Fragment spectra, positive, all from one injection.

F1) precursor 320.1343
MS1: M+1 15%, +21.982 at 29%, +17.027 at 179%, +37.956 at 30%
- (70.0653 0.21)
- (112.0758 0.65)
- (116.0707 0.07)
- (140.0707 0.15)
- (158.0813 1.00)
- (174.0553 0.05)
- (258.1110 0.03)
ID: C13H22NO8+; most likely C13H21NO8 as [M+H]+. No structure assigned. Likely class: Carboxylic acids and derivatives. Confidence 1.00. Observed at 5.2 min. CE 30.
Ranked candidates for C13H21NO8 [M+H]+: CC(=O)N1CCCC1C(=O)OC1OC(CO)C(O)C(O)C1O (in silico), p=0.16 | other, p=0.84
Peak assignments: 174.0553 C10H8NO2+ | 158.0813 C7H12NO3+ | 140.0707 C7H10NO2+ | 116.0707 C5H10NO2+ | 112.0758 C6H10NO+ | 70.0653 C4H8N+

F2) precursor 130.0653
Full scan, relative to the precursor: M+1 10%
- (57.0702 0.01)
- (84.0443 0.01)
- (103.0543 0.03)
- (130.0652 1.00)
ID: Ion formula C9H8N+; adduct and structure open. Possibly formed in the source. Confidence 0.99. Observed at 5.2 min. CE 30.
Peak assignments: 130.0652 C9H8N+ (precursor) | 103.0543 C8H7+

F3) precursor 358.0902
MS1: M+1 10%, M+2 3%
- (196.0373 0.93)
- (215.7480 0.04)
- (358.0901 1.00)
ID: C13H21KNO8+; most likely C13H21NO8 as [M+K]+. No structure assigned. Likely class: Carboxylic acids and derivatives. This ion alone may not settle the call. Confidence 0.93. Observed at 5.2 min. CE 30.
Peak assignments: 358.0901 C13H21KNO8+ (precursor) | 196.0373 C7H11KNO3+

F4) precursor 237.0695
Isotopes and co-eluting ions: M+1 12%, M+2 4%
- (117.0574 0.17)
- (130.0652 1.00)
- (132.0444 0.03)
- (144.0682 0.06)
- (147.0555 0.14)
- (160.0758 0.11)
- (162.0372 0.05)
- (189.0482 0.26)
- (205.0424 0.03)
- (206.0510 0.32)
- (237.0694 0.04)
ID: Ion formula C11H13N2O2S+; adduct and structure open. Likely class: Indoles and derivatives. Confidence 0.99. Observed at 5.2 min. CE 30.
Peak assignments: 237.0694 C11H13N2O2S+ (precursor) | 206.0510 C10H10N2OS+• | 189.0482 C10H9N2S+ | 162.0372 C9H8NS+ | 160.0758 C10H10NO+ | 147.0555 C8H7N2O+ | 130.0652 C9H8N+ | 117.0574 C8H7N+•

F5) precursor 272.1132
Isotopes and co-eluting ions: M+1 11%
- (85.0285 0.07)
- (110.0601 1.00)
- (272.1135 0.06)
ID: C12H18NO6+; most likely C12H17NO6 as [M+H]+. No structure assigned. Confidence 0.89. Observed at 5.2 min. CE 30.
Ranked candidates for C12H17NO6 [M+H]+: P-aminophenyl-alpha-galactopyranoside, Nc1ccc(OC2OC(CO)C(O)C(O)C2O)cc1, p=0.13 | other, p=0.87
Peak assignments: 272.1135 C12H18NO6+ (precursor) | 110.0601 C6H8NO+ | 85.0285 C4H5O2+

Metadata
Source: Arabidopsis thaliana
Instrument: Thermo Q Exactive HF hybrid Orbitrap
Sample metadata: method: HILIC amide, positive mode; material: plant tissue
Dataset: Arabidopsis Nit1 knockout metabolomics
